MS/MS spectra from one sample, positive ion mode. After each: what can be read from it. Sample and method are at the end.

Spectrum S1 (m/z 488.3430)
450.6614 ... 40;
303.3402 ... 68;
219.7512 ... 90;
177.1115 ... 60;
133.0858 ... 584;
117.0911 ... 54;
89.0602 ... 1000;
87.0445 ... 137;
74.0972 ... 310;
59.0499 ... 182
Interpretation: Composition C22H50NO10+; not identified further. Likely class: Organooxygen compounds. RT 294 s.

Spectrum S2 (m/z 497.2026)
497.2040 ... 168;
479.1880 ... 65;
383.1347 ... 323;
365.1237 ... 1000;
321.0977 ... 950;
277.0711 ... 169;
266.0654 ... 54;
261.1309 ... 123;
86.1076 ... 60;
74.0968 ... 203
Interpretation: No annotation. RT 295 s.

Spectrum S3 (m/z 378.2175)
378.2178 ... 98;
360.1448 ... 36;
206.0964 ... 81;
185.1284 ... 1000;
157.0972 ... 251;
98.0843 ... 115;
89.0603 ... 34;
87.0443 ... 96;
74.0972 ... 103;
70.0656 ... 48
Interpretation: Fragments: 185.1284 C9H17N2O2+, 157.0972 C7H13N2O2+. Ion C23H28N3O2+, likely [M+H]+ of C23H27N3O2; structure open. Likely class: Benzazepines. RT 296 s.
Ranked candidates for C23H27N3O2 [M+H]+: O=C(O)CN1CCN(CCCN2c3ccccc3C=Cc3ccccc32)CC1 (in silico) 22%; not listed 78%

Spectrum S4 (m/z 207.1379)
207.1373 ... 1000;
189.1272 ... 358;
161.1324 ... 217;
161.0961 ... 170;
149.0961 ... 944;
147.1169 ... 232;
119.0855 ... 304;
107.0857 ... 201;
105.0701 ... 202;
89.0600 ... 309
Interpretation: Composition C13H19O2+; not identified further. RT 302 s.
Ranked candidates for C13H18O2 [M+H]+: 3,5,5-trimethyl-4-[(E)-3-oxobut-1-enyl]cyclohex-3-en-1-one, CC(=O)C=CC1=C(C)CC(=O)CC1(C)C 6%; 4-Oxo-b-ionone, CC(=O)C=CC1=C(C)C(=O)CCC1(C)C 4%; not listed 90%

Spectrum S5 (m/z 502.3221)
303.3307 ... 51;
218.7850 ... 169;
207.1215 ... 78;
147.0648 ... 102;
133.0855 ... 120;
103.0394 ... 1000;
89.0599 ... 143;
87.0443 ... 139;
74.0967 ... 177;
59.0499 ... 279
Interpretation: Ion C22H48NO11+, likely [M+NH4]+ of C22H44O11; structure open. RT 304 s.
Ranked candidates for C22H44O11 [M+NH4]+: CC(C)(C)OC(=O)COCCOCCOCCOCCOCCOCCOCCOCCO 34%; COCCOCCOCCOCCOCCOCCOCCOCCOCC(=O)OC(C)C (in silico) 6%; not listed 60%

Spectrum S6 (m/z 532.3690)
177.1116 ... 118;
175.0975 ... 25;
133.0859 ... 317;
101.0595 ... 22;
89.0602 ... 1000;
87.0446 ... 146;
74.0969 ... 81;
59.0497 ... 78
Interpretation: Ion C24H54NO11+, likely [M+NH4]+ of C24H50O11; structure open. Likely class: Organooxygen compounds. RT 306 s.
Ranked candidates for C24H50O11 [M+NH4]+: CC(CO)OCC(C)OCC(C)OCC(C)OCCOCCOCCOCCOCCOCCO (in silico) 8%; CCCCOCCOCCOCCOCCOCCOCCOCCOCCOCCOCCO 8%; CCC(C)OCCOCCOCCOCCOCCOCCOCCOCCOCCOCCO 4%; not listed 80%

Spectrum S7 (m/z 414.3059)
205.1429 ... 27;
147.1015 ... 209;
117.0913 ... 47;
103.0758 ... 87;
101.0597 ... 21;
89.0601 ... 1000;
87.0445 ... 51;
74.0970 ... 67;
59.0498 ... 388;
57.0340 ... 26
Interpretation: Assigned ions: 147.1015 C7H15O3+, 89.0601 C4H9O2+, 59.0498 C3H7O+. Ion C19H44NO8+, likely [M+NH4]+ of C19H40O8; structure open. Likely class: Organooxygen compounds. RT 306 s.
Ranked candidates for C19H40O8 [M+NH4]+: CC(CO)OCC(C)OCC(C)OCC(C)OCC(C)OCCOCCO (in silico) 8%; CC(O)COC(C)COC(C)COC(C)COC(C)COCCOCCO (in silico) 3%; not listed 89%

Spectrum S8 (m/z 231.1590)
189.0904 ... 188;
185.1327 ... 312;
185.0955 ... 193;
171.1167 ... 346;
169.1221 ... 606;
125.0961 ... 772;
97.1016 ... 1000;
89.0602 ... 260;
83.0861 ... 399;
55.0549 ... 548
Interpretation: Fragments: 125.0961 C8H13O+, 97.1016 C7H13+. Composition C12H23O4+; not identified further. RT 307 s.

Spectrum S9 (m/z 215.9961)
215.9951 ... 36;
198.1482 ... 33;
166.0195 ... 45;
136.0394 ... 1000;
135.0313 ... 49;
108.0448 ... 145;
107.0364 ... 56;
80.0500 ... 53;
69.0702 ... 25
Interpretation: Assigned ions: 136.0394 C7H6NO2+, 108.0448 C6H6NO+, 80.0500 C5H6N+. Best ion formula, uncertain: C7H6NO5S+. RT 309 s.

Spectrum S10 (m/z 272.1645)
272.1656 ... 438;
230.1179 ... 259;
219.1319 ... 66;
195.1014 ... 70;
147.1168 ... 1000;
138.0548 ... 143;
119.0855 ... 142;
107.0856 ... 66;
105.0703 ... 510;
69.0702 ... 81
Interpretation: Composition C17H22NO2+; not identified further. RT 310 s.

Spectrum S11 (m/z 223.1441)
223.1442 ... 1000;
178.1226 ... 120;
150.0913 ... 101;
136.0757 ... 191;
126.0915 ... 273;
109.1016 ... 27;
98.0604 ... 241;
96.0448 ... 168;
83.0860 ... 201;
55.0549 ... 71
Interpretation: Composition C12H19N2O2+; not identified further. RT 311 s.

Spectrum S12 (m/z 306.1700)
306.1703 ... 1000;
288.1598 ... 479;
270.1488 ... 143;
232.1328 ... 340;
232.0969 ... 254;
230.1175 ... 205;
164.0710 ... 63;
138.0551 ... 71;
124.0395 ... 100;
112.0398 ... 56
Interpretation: Ion C17H24NO4+, likely [M+H]+ of C17H23NO4; structure open. RT 312 s.

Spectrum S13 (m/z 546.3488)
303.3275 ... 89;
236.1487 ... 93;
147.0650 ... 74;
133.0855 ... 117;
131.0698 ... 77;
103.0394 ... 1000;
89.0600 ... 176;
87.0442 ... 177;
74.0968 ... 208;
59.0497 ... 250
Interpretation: Composition C24H52NO12+; not identified further. Likely class: Carboxylic acids and derivatives. RT 312 s.

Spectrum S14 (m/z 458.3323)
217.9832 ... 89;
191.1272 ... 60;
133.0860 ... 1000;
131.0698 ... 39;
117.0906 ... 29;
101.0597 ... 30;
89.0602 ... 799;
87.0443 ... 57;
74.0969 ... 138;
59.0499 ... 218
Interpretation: Assigned ions: 191.1272 C9H19O4+, 133.0860 C6H13O3+, 89.0602 C4H9O2+, 87.0443 C4H7O2+, 59.0499 C3H7O+. Ion C21H48NO9+, likely [M+NH4]+ of C21H44O9; structure open. Likely class: Organooxygen compounds. RT 319 s.
Ranked candidates for C21H44O9 [M+NH4]+: CC(CO)OCC(C)OCC(C)OCC(C)OCC(C)OCCOCCOCCO (in silico) 9%; CC(O)COC(C)COC(C)COC(C)COC(C)COCCOCCOCCO (in silico) 4%; not listed 87%

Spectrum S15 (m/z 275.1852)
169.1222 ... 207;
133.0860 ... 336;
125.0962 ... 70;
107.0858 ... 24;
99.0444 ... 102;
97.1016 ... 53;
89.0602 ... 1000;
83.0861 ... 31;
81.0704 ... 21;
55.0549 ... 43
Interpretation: Composition C14H27O5+; not identified further. RT 320 s.
Ranked candidates for C14H28O6 [M+H-H2O]+: O=C(CCCCCCCO)OCCOCCOCCO (in silico) 9%; CCCCCC(O)CC(=O)OCCOCCOCCO (in silico) 4%; not listed 87%

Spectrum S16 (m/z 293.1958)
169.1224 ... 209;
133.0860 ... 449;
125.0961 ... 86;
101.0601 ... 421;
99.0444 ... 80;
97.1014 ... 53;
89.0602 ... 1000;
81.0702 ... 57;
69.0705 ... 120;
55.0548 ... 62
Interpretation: Ion C14H29O6+, likely [M+H]+ of C14H28O6; structure open. RT 320 s.

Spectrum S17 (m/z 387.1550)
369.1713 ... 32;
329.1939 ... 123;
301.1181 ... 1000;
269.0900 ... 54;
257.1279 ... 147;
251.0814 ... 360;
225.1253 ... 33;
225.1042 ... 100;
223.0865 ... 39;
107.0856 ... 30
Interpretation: No annotation. RT 320 s.

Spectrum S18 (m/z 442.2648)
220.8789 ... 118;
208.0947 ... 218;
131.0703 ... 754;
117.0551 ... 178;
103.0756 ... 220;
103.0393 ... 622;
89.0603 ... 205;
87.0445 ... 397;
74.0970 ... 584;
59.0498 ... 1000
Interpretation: Fragment formulas: 131.0703 C6H11O3+, 103.0393 C4H7O3+, 87.0445 C4H7O2+, 59.0498 C3H7O+. Composition C19H40NO10+; not identified further. Likely class: Carboxylic acids and derivatives. RT 323 s.

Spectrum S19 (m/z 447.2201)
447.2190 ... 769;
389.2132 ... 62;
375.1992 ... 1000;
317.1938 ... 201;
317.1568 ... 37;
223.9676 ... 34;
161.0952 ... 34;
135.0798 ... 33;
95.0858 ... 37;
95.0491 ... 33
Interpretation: Fragments: 375.1992 C16H32NaO8+, 317.1938 C14H30NaO6+. Ion C19H36NaO10+, likely [M+Na]+ of C19H36O10; structure open. Likely class: Carboxylic acids and derivatives. RT 327 s.
Ranked candidates for C19H36O10 [M+Na]+: C=COCCOCCOCCOCCOCCOCCOCCOCCC(=O)O 28%; not listed 72%

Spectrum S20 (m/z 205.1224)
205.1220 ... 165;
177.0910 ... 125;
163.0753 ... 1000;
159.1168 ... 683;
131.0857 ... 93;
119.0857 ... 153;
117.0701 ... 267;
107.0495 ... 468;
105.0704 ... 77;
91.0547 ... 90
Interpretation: Composition C13H17O2+; not identified further. Likely class: Phenylpropanoic acids. RT 328 s.

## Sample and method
Source given for the study: environmental samples
Instrument: Q Exactive HF
Study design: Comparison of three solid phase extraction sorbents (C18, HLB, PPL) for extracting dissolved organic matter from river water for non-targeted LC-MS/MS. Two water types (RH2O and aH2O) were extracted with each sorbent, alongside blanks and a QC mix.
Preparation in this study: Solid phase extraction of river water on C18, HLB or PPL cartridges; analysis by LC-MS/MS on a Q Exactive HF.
Sample: material: river water dissolved organic matter; extract: PPL solid phase extraction
Title: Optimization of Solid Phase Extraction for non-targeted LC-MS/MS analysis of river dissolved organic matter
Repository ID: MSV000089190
